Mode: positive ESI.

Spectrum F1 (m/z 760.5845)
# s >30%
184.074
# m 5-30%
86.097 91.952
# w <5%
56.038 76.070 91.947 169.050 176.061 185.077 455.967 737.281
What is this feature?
[M+H]+ of PC 34:1, C42H82NO8P (rule-based lipid annotation). It comes off at 881 s. CE 27.5.
Assigned peaks: 86.097 C5H12N+; 184.074 C5H15NO4P+

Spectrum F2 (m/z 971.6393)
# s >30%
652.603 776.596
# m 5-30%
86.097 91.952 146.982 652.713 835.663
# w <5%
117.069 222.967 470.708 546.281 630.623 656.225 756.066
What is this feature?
No annotation. It comes off at 892 s. CE 27.5.

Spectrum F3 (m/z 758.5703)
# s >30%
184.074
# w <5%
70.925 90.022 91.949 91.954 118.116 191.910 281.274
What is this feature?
Lipid: PC 34:2 (C42H80NO8P, [M+H]+). Sum composition; the individual chains are not resolved. It comes off at 864 s. CE 27.5.
Assigned peaks: 184.074 C5H15NO4P+

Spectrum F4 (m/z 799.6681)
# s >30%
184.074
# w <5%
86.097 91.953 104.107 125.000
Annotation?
SM 41:2;O2, C46H91N2O6P, [M+H]+; sphingomyelin by its class-specific fragments. Only the total of carbons and double bonds is known. It comes off at 872 s. CE 27.5.
Assigned peaks: 184.074 C5H15NO4P+

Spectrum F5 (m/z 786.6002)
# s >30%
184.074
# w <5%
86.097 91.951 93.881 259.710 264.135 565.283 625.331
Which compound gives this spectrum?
PC 36:2, C44H84NO8P, [M+H]+; phosphatidylcholine by its class-specific fragments. Only the total of carbons and double bonds is known. It comes off at 884 s. CE 27.5.
Assigned peaks: 184.074 C5H15NO4P+

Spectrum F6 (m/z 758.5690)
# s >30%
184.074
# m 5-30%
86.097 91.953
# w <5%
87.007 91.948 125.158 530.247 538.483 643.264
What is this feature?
[M+H]+ of PC 34:2, C42H80NO8P (rule-based lipid annotation). Only the total of carbons and double bonds is known. It comes off at 886 s. CE 27.5.
Assigned peaks: 86.097 C5H12N+; 184.074 C5H15NO4P+

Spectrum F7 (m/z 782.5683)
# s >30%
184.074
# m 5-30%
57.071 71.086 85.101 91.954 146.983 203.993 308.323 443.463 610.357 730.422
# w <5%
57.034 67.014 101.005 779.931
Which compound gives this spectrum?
The ion is C42H82NNaO8P+. Likely class: Glycerophospholipids. Another ion of the same compound would help confirm this. Estimated probability 0.92. It comes off at 878 s. CE 27.5.
Assigned peaks: 57.071 C4H9+; 71.086 C5H11+; 85.101 C6H13+; 146.983 C2H5NaO4P+

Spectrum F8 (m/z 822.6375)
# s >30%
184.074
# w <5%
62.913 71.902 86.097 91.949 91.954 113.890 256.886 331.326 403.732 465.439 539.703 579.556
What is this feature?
Lipid: PC O-40:5 (C48H88NO7P, [M+H]+). It comes off at 862 s. CE 27.5.
Assigned peaks: 184.074 C5H15NO4P+

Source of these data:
MS platform: Thermo Q Exactive Orbitrap
Run type: pooled QC
Run details: chromatography: Reversed phase; Thermo Acclaim C30 (150 x 2.1mm,3um); material: Blood (plasma)
Title: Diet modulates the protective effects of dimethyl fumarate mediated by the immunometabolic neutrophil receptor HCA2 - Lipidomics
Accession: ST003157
